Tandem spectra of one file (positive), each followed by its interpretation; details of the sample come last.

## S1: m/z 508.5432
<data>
<pt Mz="43.0172" RelativeIntensity="14.7" ann="C2H3O+"/>
<pt Mz="43.0533" RelativeIntensity="47.2" ann="C3H7+"/>
<pt Mz="46.0651" RelativeIntensity="8.0" ann="C2H8N+"/>
<pt Mz="55.0538" RelativeIntensity="38.1" ann="C4H7+"/>
<pt Mz="56.0481" RelativeIntensity="5.3"/>
<pt Mz="57.0329" RelativeIntensity="7.1" ann="C3H5O+"/>
<pt Mz="57.0695" RelativeIntensity="65.5" ann="C4H9+"/>
<pt Mz="67.0539" RelativeIntensity="9.5" ann="C5H7+"/>
<pt Mz="69.0699" RelativeIntensity="15.3" ann="C5H9+"/>
<pt Mz="71.0483" RelativeIntensity="4.7" ann="C4H7O+"/>
<pt Mz="71.0861" RelativeIntensity="27.8" ann="C5H11+"/>
<pt Mz="81.0701" RelativeIntensity="9.9" ann="C6H9+"/>
<pt Mz="83.0844" RelativeIntensity="27.6" ann="C6H11+"/>
<pt Mz="85.0634" RelativeIntensity="8.1"/>
<pt Mz="85.1005" RelativeIntensity="17.7" ann="C6H13+"/>
<pt Mz="95.0854" RelativeIntensity="23.2" ann="C7H11+"/>
<pt Mz="109.1003" RelativeIntensity="17.7" ann="C8H13+"/>
<pt Mz="111.1177" RelativeIntensity="4.6" ann="C8H15+"/>
<pt Mz="225.2287" RelativeIntensity="5.2"/>
<pt Mz="252.2671" RelativeIntensity="5.2" ann="C17H34N+"/>
<pt Mz="256.2630" RelativeIntensity="42.7" ann="C16H34NO+"/>
<pt Mz="268.2617" RelativeIntensity="4.8" ann="C17H34NO+"/>
<pt Mz="270.3146" RelativeIntensity="7.4" ann="C18H40N+"/>
<pt Mz="280.2981" RelativeIntensity="5.2" ann="C19H38N+"/>
<pt Mz="284.2943" RelativeIntensity="36.5" ann="C18H38NO+"/>
<pt Mz="294.3141" RelativeIntensity="6.0" ann="C20H40N+"/>
<pt Mz="490.5333" RelativeIntensity="31.1" ann="C34H68N+ loss of H2O"/>
<pt Mz="508.5460" RelativeIntensity="100.0" ann="precursor"/>
</data>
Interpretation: C34H70NO+; most likely C34H69NO as [M+H]+. No structure assigned. Retention 399 s.

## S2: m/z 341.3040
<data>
<pt Mz="41.0382" RelativeIntensity="12.5" ann="C3H5+"/>
<pt Mz="43.0534" RelativeIntensity="100.0" ann="C3H7+"/>
<pt Mz="55.0538" RelativeIntensity="14.8" ann="C4H7+"/>
<pt Mz="57.0331" RelativeIntensity="34.7" ann="C3H5O+"/>
<pt Mz="57.0696" RelativeIntensity="88.9" ann="C4H9+"/>
<pt Mz="67.0538" RelativeIntensity="9.7" ann="C5H7+"/>
<pt Mz="69.0697" RelativeIntensity="8.1" ann="C5H9+"/>
<pt Mz="71.0852" RelativeIntensity="25.5" ann="C5H11+"/>
<pt Mz="81.0694" RelativeIntensity="9.4" ann="C6H9+"/>
<pt Mz="85.1006" RelativeIntensity="6.0" ann="C6H13+"/>
<pt Mz="95.0855" RelativeIntensity="4.8" ann="C7H11+"/>
</data>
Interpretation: C21H41O3+; most likely C21H40O3 as [M+H]+. No structure assigned. Retention 385 s.
Ranked candidates for C21H40O3 [M+H]+: Glycidyl stearate, CCCCCCCCCCCCCCCCCC(=O)OCC1CO1 (33%); oxiran-2-ylmethyl 16-methylheptadecanoate, CC(C)CCCCCCCCCCCCCCC(=O)OCC1CO1 (4%); oxiran-2-ylmethyl 2-octyldecanoate, CCCCCCCCC(CCCCCCCC)C(=O)OCC1CO1 (4%); other (59%)

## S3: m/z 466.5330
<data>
<pt Mz="41.0381" RelativeIntensity="7.9" ann="C3H5+"/>
<pt Mz="43.0533" RelativeIntensity="58.2" ann="C3H7+"/>
<pt Mz="57.0694" RelativeIntensity="86.4" ann="C4H9+"/>
<pt Mz="71.0849" RelativeIntensity="34.7" ann="C5H11+"/>
<pt Mz="85.1002" RelativeIntensity="13.5" ann="C6H13+"/>
<pt Mz="242.2846" RelativeIntensity="7.7" ann="C16H36N+"/>
<pt Mz="466.5350" RelativeIntensity="100.0" ann="precursor"/>
</data>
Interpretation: Composition C32H68N+; not identified further. Retention 422 s.

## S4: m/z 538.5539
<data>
<pt Mz="43.0534" RelativeIntensity="17.7" ann="C3H7+"/>
<pt Mz="44.0492" RelativeIntensity="44.4" ann="C2H6N+"/>
<pt Mz="55.0539" RelativeIntensity="7.0" ann="C4H7+"/>
<pt Mz="57.0696" RelativeIntensity="25.6" ann="C4H9+"/>
<pt Mz="58.0646" RelativeIntensity="39.6" ann="C3H8N+"/>
<pt Mz="69.0695" RelativeIntensity="12.8" ann="C5H9+"/>
<pt Mz="71.0856" RelativeIntensity="8.7" ann="C5H11+"/>
<pt Mz="83.0847" RelativeIntensity="12.8" ann="C6H11+"/>
<pt Mz="97.1008" RelativeIntensity="6.0" ann="C7H13+"/>
<pt Mz="240.2707" RelativeIntensity="6.6"/>
<pt Mz="254.2839" RelativeIntensity="10.4" ann="C17H36N+"/>
<pt Mz="268.2992" RelativeIntensity="5.6" ann="C18H38N+"/>
<pt Mz="282.3151" RelativeIntensity="5.9" ann="C19H40N+"/>
<pt Mz="464.5203" RelativeIntensity="16.8" ann="C32H66N+ loss of C3H6O2"/>
<pt Mz="492.5500" RelativeIntensity="100.0" ann="C34H70N+ loss of CH2O2"/>
<pt Mz="520.5809" RelativeIntensity="23.0"/>
</data>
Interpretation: C35H72NO2+; most likely C35H71NO2 as [M+H]+. No structure assigned. Retention 396 s.

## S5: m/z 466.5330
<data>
<pt Mz="41.0383" RelativeIntensity="5.0" ann="C3H5+"/>
<pt Mz="43.0536" RelativeIntensity="54.4" ann="C3H7+"/>
<pt Mz="57.0698" RelativeIntensity="84.5" ann="C4H9+"/>
<pt Mz="71.0853" RelativeIntensity="30.3" ann="C5H11+"/>
<pt Mz="85.1006" RelativeIntensity="14.0" ann="C6H13+"/>
<pt Mz="242.2843" RelativeIntensity="7.7" ann="C16H36N+"/>
<pt Mz="466.5350" RelativeIntensity="100.0" ann="precursor"/>
</data>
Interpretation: Composition C32H68N+; not identified further. Class: Organonitrogen compounds. Retention 376 s.

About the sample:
Source: Phaeobacter piscinae
MS platform: 6540 Q-TOF LC/MS
Study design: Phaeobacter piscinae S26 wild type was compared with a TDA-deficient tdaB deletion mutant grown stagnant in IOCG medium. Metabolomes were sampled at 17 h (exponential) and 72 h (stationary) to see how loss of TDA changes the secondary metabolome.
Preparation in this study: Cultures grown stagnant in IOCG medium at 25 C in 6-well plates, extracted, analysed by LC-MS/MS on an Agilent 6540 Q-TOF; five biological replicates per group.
Time: 17 h
Genome: PRJNA266107
Strain: S26
Study: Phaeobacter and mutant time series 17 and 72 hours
